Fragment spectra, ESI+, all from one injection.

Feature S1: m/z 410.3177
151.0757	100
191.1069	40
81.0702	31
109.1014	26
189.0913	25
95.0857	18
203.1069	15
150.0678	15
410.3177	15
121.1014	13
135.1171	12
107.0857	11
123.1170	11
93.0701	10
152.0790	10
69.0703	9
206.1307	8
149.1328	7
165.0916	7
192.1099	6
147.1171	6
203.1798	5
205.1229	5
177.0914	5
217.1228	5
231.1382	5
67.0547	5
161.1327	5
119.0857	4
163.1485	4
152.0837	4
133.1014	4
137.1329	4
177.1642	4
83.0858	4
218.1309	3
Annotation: The ion is best explained as C28H42O2+. It comes off at 7.3 min.
Annotated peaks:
410.3177: C28H42O2+ (precursor)
231.1382: C15H19O2+
217.1228: C14H17O2+
205.1229: C13H17O2+
203.1798: C15H23+
203.1069: C13H15O2+
191.1069: C12H15O2+
189.0913: C12H13O2+
177.0914: C11H13O2+
165.0916: C10H13O2+
163.1485: C12H19+
161.1327: C12H17+
151.0757: C9H11O2+
150.0678: C9H10O2+•
149.1328: C11H17+
147.1171: C11H15+
137.1329: C10H17+
135.1171: C10H15+
133.1014: C10H13+
123.1170: C9H15+
119.0857: C9H11+
109.1014: C8H13+
107.0857: C8H11+
95.0857: C7H11+
93.0701: C7H9+
81.0702: C6H9+
69.0703: C5H9+
67.0547: C5H7+

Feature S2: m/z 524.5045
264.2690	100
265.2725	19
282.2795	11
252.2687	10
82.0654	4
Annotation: Fragments are those of a ceramide. Mass fits Cer 18:1;O2/15:0, C33H65NO3, as [M+H]+. Double-bond positions are not determined. It comes off at 7.3 min.
Annotated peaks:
282.2795: C18H36NO+
264.2690: C18H34N+
252.2687: C17H34N+
82.0654: C5H8N+

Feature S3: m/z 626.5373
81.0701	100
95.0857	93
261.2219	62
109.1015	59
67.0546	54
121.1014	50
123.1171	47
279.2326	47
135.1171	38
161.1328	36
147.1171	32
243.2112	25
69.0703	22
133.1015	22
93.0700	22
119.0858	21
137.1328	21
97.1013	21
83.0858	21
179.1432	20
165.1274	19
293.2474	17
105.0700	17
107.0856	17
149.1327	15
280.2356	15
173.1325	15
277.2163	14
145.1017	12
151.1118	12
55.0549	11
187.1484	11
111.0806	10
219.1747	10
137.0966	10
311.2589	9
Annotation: Likely formula C37H68O6 ([M+NH4]+, ion C37H72NO6+). It comes off at 7.4 min.
Structure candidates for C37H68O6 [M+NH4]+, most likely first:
CCCCCCC(O)CC=CCCCCCCCC(=O)OCOC(=O)CCCCCCCC=CCC(O)CCCCCC 9%
CCCCCC=CCC(O)CCCCCCCCC(=O)OCOC(=O)CCCCCCCCC(O)CC=CCCCCC 5%
none of these 86%
Annotated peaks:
311.2589: C19H35O3+
293.2474: C19H33O2+
279.2326: C18H31O2+
277.2163: C18H29O2+
261.2219: C18H29O+
243.2112: C18H27+
219.1747: C15H23O+
187.1484: C14H19+
179.1432: C12H19O+
173.1325: C13H17+
165.1274: C11H17O+
161.1328: C12H17+
151.1118: C10H15O+
149.1327: C11H17+
147.1171: C11H15+
145.1017: C11H13+
137.1328: C10H17+
137.0966: C9H13O+
135.1171: C10H15+
133.1015: C10H13+
123.1171: C9H15+
119.0858: C9H11+
111.0806: C7H11O+
109.1015: C8H13+
107.0856: C8H11+
105.0700: C8H9+
97.1013: C7H13+
95.0857: C7H11+
93.0700: C7H9+
83.0858: C6H11+
81.0701: C6H9+
69.0703: C5H9+
67.0546: C5H7+
55.0549: C4H7+

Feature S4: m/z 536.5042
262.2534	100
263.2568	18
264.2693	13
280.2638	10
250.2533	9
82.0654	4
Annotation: Likely formula C34H65NO3 ([M+H]+, ion C34H66NO3+). It comes off at 7.1 min.
Annotated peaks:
280.2638: C18H34NO+
264.2693: C18H34N+
262.2534: C18H32N+
250.2533: C17H32N+
82.0654: C5H8N+

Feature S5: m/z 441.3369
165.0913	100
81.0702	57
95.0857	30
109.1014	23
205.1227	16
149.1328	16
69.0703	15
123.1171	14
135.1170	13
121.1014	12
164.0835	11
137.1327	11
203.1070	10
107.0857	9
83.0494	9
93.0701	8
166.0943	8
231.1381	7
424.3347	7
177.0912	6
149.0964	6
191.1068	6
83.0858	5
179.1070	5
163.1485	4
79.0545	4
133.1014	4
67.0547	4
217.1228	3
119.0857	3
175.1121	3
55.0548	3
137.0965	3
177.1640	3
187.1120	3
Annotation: Likely formula C29H44O3 ([M+H]+, ion C29H45O3+). Class: Prenol lipids. It comes off at 7.2 min.
Structure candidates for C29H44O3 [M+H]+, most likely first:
Vatiquinone, CC(C)=CCCC(C)=CCCC(C)=CCCC(C)(O)CCC1=C(C)C(=O)C(C)=C(C)C1=O 41%
13'-hydroxy-alpha-tocotrienol, CC(=CCCC(C)=CCCC(C)=CCCC1(C)CCc2c(C)c(O)c(C)c(C)c2O1)CO 13%
CC(C)=CCCC(C)=CCCC(C)=CCCC1(C)CCc2c(CO)c(O)c(C)c(C)c2O1 6%
none of these 40%
Annotated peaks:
231.1381: C15H19O2+
205.1227: C13H17O2+
203.1070: C13H15O2+
191.1068: C12H15O2+
179.1070: C11H15O2+
177.0912: C11H13O2+
165.0913: C10H13O2+
164.0835: C10H12O2+•
163.1485: C12H19+
149.1328: C11H17+
149.0964: C10H13O+
137.1327: C10H17+
135.1170: C10H15+
133.1014: C10H13+
123.1171: C9H15+
109.1014: C8H13+
107.0857: C8H11+
95.0857: C7H11+
93.0701: C7H9+
83.0858: C6H11+
83.0494: C5H7O+
81.0702: C6H9+
79.0545: C6H7+
69.0703: C5H9+

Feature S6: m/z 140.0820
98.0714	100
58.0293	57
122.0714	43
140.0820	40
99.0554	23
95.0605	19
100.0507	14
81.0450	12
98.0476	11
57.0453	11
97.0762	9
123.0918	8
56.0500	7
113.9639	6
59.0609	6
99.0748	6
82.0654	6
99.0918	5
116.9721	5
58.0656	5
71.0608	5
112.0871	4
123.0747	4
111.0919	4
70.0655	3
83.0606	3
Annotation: Ion formula C6H10N3O+; adduct and structure open. It comes off at 7.2 min.
Annotated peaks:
140.0820: C6H10N3O+ (precursor)
122.0714: C6H8N3+ (loss of H2O)
100.0507: C3H6N3O+ (loss of C3H4)
99.0554: C4H7N2O+ (loss of C2H3N)
98.0714: C4H8N3+ (loss of C2H2O)
97.0762: C5H9N2+ (loss of HNCO)
95.0605: C5H7N2+ (loss of CH3NO)
82.0654: C5H8N+ (loss of CH2N2O)
81.0450: C4H5N2+ (loss of C2H5NO)
71.0608: C3H7N2+ (loss of C3H3NO)
59.0609: C2H7N2+ (loss of C4H3NO)
58.0656: C3H8N+ (loss of C3H2N2O)
58.0293: C2H4NO+ (loss of C4H6N2)
57.0453: C2H5N2+ (loss of C4H5NO)
56.0500: C3H6N+ (loss of C3H4N2O)

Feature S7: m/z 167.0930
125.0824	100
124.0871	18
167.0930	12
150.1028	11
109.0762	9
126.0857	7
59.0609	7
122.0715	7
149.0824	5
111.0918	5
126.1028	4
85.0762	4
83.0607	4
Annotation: Ion formula C7H11N4O+; adduct and structure open. It comes off at 7.2 min.
Annotated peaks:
167.0930: C7H11N4O+ (precursor)
149.0824: C7H9N4+ (loss of H2O)
125.0824: C5H9N4+ (loss of C2H2O)
124.0871: C6H10N3+ (loss of HNCO)
122.0715: C6H8N3+ (loss of CH3NO)
111.0918: C6H11N2+ (loss of CN2O)
109.0762: C6H9N2+ (loss of CH2N2O)
59.0609: C2H7N2+

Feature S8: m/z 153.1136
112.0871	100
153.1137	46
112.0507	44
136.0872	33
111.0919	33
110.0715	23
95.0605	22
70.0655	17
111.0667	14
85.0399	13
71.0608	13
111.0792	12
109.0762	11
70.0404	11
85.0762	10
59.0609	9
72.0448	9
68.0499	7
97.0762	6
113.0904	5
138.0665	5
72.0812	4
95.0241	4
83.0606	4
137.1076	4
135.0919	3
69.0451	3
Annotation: Ion formula C7H13N4+; adduct and structure open. It comes off at 7.3 min.
Annotated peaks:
153.1137: C7H13N4+ (precursor)
136.0872: C7H10N3+ (loss of NH3)
112.0871: C5H10N3+ (loss of C2H3N)
111.0919: C6H11N2+ (loss of CH2N2)
111.0667: C4H7N4+ (loss of C3H6)
110.0715: C5H8N3+ (loss of C2H5N)
109.0762: C6H9N2+ (loss of CH4N2)
97.0762: C5H9N2+ (loss of C2H4N2)
95.0605: C5H7N2+ (loss of C2H6N2)
85.0762: C4H9N2+ (loss of C3H4N2)
72.0812: C4H10N+ (loss of C3H3N3)
71.0608: C3H7N2+ (loss of C4H6N2)
70.0655: C4H8N+ (loss of C3H5N3)
68.0499: C4H6N+ (loss of C3H7N3)
59.0609: C2H7N2+ (loss of C5H6N2)

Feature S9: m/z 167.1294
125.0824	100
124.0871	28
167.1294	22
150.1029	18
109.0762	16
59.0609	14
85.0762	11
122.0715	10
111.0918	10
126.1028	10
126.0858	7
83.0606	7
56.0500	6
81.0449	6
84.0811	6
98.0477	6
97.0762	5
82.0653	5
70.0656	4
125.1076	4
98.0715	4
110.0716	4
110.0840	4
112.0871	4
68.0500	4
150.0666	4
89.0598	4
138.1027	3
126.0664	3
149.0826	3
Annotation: Ion formula C8H15N4+; adduct and structure open. It comes off at 7.1 min.
Annotated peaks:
167.1294: C8H15N4+ (precursor)
150.1029: C8H12N3+ (loss of NH3)
126.1028: C6H12N3+ (loss of C2H3N)
125.1076: C7H13N2+ (loss of CH2N2)
125.0824: C5H9N4+ (loss of C3H6)
124.0871: C6H10N3+ (loss of C2H5N)
122.0715: C6H8N3+ (loss of C2H7N)
112.0871: C5H10N3+ (loss of C3H5N)
111.0918: C6H11N2+ (loss of C2H4N2)
110.0716: C5H8N3+ (loss of C3H7N)
109.0762: C6H9N2+ (loss of C2H6N2)
98.0715: C4H8N3+ (loss of C4H7N)
97.0762: C5H9N2+ (loss of C3H6N2)
85.0762: C4H9N2+ (loss of C4H6N2)
84.0811: C5H10N+ (loss of C3H5N3)
83.0606: C4H7N2+ (loss of C4H8N2)
82.0653: C5H8N+ (loss of C3H7N3)
81.0449: C4H5N2+ (loss of C4H10N2)
70.0656: C4H8N+ (loss of C4H7N3)
68.0500: C4H6N+ (loss of C4H9N3)
59.0609: C2H7N2+
56.0500: C3H6N+

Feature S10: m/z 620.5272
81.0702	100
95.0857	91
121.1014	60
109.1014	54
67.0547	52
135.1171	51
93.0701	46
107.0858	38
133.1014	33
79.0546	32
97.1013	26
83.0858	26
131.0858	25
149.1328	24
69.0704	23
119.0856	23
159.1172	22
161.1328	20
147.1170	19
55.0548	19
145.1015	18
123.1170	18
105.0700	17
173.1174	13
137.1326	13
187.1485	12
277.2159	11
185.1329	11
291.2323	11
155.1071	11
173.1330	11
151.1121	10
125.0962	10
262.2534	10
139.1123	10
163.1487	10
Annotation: Likely formula C38H66O5 ([M+NH4]+, ion C38H70NO5+). It comes off at 7.3 min.
Annotated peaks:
291.2323: C19H31O2+
277.2159: C18H29O2+
262.2534: C18H32N+
187.1485: C14H19+
185.1329: C14H17+
173.1330: C13H17+
173.1174: C9H17O3+
163.1487: C12H19+
161.1328: C12H17+
159.1172: C12H15+
155.1071: C9H15O2+
151.1121: C10H15O+
149.1328: C11H17+
147.1170: C11H15+
145.1015: C11H13+
139.1123: C9H15O+
137.1326: C10H17+
135.1171: C10H15+
133.1014: C10H13+
131.0858: C10H11+
125.0962: C8H13O+
123.1170: C9H15+
119.0856: C9H11+
109.1014: C8H13+
107.0858: C8H11+
105.0700: C8H9+
97.1013: C7H13+
95.0857: C7H11+
93.0701: C7H9+
83.0858: C6H11+
81.0702: C6H9+
79.0546: C6H7+
69.0704: C5H9+
67.0547: C5H7+
55.0548: C4H7+

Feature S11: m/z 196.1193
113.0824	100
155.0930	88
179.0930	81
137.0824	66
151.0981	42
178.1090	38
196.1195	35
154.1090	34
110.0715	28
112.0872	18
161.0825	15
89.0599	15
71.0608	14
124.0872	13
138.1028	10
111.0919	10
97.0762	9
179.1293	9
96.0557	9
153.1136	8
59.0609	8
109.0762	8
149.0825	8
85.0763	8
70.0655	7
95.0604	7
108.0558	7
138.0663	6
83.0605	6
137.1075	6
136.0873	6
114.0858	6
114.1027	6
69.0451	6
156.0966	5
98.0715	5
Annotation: Ion formula C8H14N5O+; adduct and structure open. It comes off at 7.2 min.
Annotated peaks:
196.1195: C8H14N5O+ (precursor)
179.0930: C8H11N4O+ (loss of NH3)
178.1090: C8H12N5+ (loss of H2O)
161.0825: C8H9N4+ (loss of H2O + NH3)
155.0930: C6H11N4O+ (loss of C2H3N)
154.1090: C6H12N5+ (loss of C2H2O)
153.1136: C7H13N4+ (loss of HNCO)
151.0981: C7H11N4+ (loss of CH3NO)
149.0825: C7H9N4+ (loss of CH5NO)
138.1028: C7H12N3+ (loss of CH2N2O)
138.0663: C6H8N3O+ (loss of C2H6N2)
137.0824: C6H9N4+ (loss of C2H5NO)
136.0873: C7H10N3+ (loss of CH4N2O)
124.0872: C6H10N3+ (loss of C2H4N2O)
114.1027: C5H12N3+ (loss of C3H2N2O)
113.0824: C4H9N4+ (loss of C4H5NO)
112.0872: C5H10N3+ (loss of C3H4N2O)
111.0919: C6H11N2+ (loss of C2H3N3O)
110.0715: C5H8N3+ (loss of C3H6N2O)
109.0762: C6H9N2+ (loss of C2H5N3O)
108.0558: C5H6N3+ (loss of C3H8N2O)
98.0715: C4H8N3+ (loss of C4H6N2O)
97.0762: C5H9N2+ (loss of C3H5N3O)
96.0557: C4H6N3+
95.0604: C5H7N2+
85.0763: C4H9N2+
83.0605: C4H7N2+
71.0608: C3H7N2+
70.0655: C4H8N+
69.0451: C3H5N2+
59.0609: C2H7N2+

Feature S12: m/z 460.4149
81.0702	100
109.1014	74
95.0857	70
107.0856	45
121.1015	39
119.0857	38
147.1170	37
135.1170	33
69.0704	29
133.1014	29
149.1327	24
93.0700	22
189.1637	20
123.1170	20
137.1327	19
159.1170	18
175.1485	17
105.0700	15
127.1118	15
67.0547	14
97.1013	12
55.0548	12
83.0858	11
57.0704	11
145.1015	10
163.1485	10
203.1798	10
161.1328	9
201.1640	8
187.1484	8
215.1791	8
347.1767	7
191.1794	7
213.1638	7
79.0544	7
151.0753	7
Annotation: Likely formula C30H50O2 ([M+NH4]+, ion C30H54NO2+). It comes off at 7.3 min.
Structure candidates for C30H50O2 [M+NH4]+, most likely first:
diepoxysqualene, CC(=CCCC=C(C)CCC=C(C)CCC1OC1(C)C)CCC=C(C)CCC1OC1(C)C 20%
CC(=CCCC=C(C)CCC1OC1(C)C)CCC=C(C)CCC=C(C)CCC1OC1(C)C 3%
none of these 77%
Annotated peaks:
215.1791: C16H23+
213.1638: C16H21+
203.1798: C15H23+
201.1640: C15H21+
191.1794: C14H23+
189.1637: C14H21+
187.1484: C14H19+
175.1485: C13H19+
163.1485: C12H19+
161.1328: C12H17+
159.1170: C12H15+
151.0753: C9H11O2+
149.1327: C11H17+
147.1170: C11H15+
145.1015: C11H13+
137.1327: C10H17+
135.1170: C10H15+
133.1014: C10H13+
127.1118: C8H15O+
123.1170: C9H15+
119.0857: C9H11+
109.1014: C8H13+
107.0856: C8H11+
105.0700: C8H9+
97.1013: C7H13+
95.0857: C7H11+
93.0700: C7H9+
83.0858: C6H11+
81.0702: C6H9+
79.0544: C6H7+
69.0704: C5H9+
67.0547: C5H7+
57.0704: C4H9+
55.0548: C4H7+

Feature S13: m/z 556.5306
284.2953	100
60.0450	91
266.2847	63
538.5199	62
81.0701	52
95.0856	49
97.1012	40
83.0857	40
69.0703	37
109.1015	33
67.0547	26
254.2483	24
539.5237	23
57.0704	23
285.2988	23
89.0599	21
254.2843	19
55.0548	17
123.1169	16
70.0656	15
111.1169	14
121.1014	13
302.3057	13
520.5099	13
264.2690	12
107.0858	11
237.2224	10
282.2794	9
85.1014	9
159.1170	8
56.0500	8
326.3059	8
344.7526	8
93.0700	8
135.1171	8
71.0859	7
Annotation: Likely formula C34H69NO4 ([M+H]+, ion C34H70NO4+). It comes off at 7.3 min.
Annotated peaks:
538.5199: C34H68NO3+ (loss of H2O)
520.5099: C34H66NO2+ (loss of 2 H2O)
326.3059: C20H40NO2+
302.3057: C18H40NO2+
284.2953: C18H38NO+
282.2794: C18H36NO+
266.2847: C18H36N+
264.2690: C18H34N+
254.2843: C17H36N+
254.2483: C16H32NO+
237.2224: C16H29O+
159.1170: C12H15+
135.1171: C10H15+
123.1169: C9H15+
111.1169: C8H15+
109.1015: C8H13+
107.0858: C8H11+
97.1012: C7H13+
95.0856: C7H11+
93.0700: C7H9+
85.1014: C6H13+
83.0857: C6H11+
81.0701: C6H9+
71.0859: C5H11+
70.0656: C4H8N+
69.0703: C5H9+
67.0547: C5H7+
60.0450: C2H6NO+
57.0704: C4H9+
56.0500: C3H6N+
55.0548: C4H7+

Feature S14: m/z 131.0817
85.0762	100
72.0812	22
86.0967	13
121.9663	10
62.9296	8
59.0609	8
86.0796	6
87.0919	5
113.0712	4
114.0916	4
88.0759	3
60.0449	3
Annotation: Likely formula C5H10N2O2 ([M+H]+, ion C5H11N2O2+). It comes off at 7.2 min.
Annotated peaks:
113.0712: C5H9N2O+ (loss of H2O)
87.0919: C4H11N2+ (loss of CO2)
85.0762: C4H9N2+ (loss of CH2O2)
72.0812: C4H10N+ (loss of CHNO2)
59.0609: C2H7N2+ (loss of C3H4O2)

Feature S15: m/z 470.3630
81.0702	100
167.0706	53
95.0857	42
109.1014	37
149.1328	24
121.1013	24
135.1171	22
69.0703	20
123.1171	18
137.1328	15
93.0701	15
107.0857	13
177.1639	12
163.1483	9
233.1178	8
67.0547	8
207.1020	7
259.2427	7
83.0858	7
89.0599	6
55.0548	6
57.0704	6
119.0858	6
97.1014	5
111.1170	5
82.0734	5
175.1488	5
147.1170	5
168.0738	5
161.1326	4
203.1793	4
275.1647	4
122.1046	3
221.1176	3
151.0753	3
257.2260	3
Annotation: Ion formula C30H48NO3+; adduct and structure open. It comes off at 7.1 min.
Annotated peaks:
259.2427: C19H31+
233.1178: C14H17O3+
207.1020: C12H15O3+
177.1639: C13H21+
175.1488: C13H19+
167.0706: C9H11O3+
163.1483: C12H19+
161.1326: C12H17+
149.1328: C11H17+
147.1170: C11H15+
137.1328: C10H17+
135.1171: C10H15+
123.1171: C9H15+
119.0858: C9H11+
111.1170: C8H15+
109.1014: C8H13+
107.0857: C8H11+
97.1014: C7H13+
95.0857: C7H11+
93.0701: C7H9+
83.0858: C6H11+
81.0702: C6H9+
69.0703: C5H9+
67.0547: C5H7+
57.0704: C4H9+
55.0548: C4H7+

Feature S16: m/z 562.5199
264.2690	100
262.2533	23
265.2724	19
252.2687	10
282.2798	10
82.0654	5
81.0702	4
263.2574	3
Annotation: Level 3: Cer 18:1;O2/18:2 | C36H67NO3 | [M+H]+. Double-bond positions are not determined. It comes off at 7.2 min.
Annotated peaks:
282.2798: C18H36NO+
264.2690: C18H34N+
262.2533: C18H32N+
252.2687: C17H34N+
82.0654: C5H8N+

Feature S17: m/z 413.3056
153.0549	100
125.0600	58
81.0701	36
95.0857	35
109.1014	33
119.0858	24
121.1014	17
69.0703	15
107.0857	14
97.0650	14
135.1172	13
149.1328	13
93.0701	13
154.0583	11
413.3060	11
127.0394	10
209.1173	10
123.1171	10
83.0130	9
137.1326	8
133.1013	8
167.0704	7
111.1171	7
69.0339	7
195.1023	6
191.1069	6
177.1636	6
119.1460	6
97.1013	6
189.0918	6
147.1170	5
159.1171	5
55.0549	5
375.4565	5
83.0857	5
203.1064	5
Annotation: Ion formula C27H41O3+; adduct and structure open. It comes off at 7.3 min.
Annotated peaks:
413.3060: C27H41O3+ (precursor)
209.1173: C12H17O3+
203.1064: C13H15O2+
195.1023: C11H15O3+
191.1069: C12H15O2+
189.0918: C12H13O2+
177.1636: C13H21+
167.0704: C9H11O3+
159.1171: C12H15+
153.0549: C8H9O3+
149.1328: C11H17+
147.1170: C11H15+
137.1326: C10H17+
135.1172: C10H15+
133.1013: C10H13+
127.0394: C6H7O3+
125.0600: C7H9O2+
123.1171: C9H15+
119.0858: C9H11+
111.1171: C8H15+
109.1014: C8H13+
107.0857: C8H11+
97.1013: C7H13+
97.0650: C6H9O+
95.0857: C7H11+
93.0701: C7H9+
83.0857: C6H11+
83.0130: C4H3O2+
81.0701: C6H9+
69.0703: C5H9+
69.0339: C4H5O+
55.0549: C4H7+

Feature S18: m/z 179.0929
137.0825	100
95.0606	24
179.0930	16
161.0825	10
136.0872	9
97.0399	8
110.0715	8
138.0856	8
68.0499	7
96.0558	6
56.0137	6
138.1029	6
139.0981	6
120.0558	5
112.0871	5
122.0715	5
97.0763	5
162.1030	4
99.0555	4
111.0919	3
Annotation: Ion formula C8H11N4O+; adduct and structure open. It comes off at 7.2 min.
Annotated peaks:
179.0930: C8H11N4O+ (precursor)
161.0825: C8H9N4+ (loss of H2O)
137.0825: C6H9N4+ (loss of C2H2O)
136.0872: C7H10N3+ (loss of HNCO)
122.0715: C6H8N3+ (loss of C2H3NO)
120.0558: C6H6N3+ (loss of C2H5NO)
112.0871: C5H10N3+ (loss of C3HNO)
110.0715: C5H8N3+ (loss of C3H3NO)
97.0763: C5H9N2+ (loss of C3H2N2O)
97.0399: C4H5N2O+ (loss of C4H6N2)
96.0558: C4H6N3+ (loss of C4H5NO)
95.0606: C5H7N2+ (loss of C3H4N2O)
68.0499: C4H6N+
56.0137: C2H2NO+

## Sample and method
Species: Mus musculus
Acquired on: Q Exactive
Sample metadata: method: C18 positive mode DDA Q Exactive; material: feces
Title: Maternal Infant Mouse Antibiotics
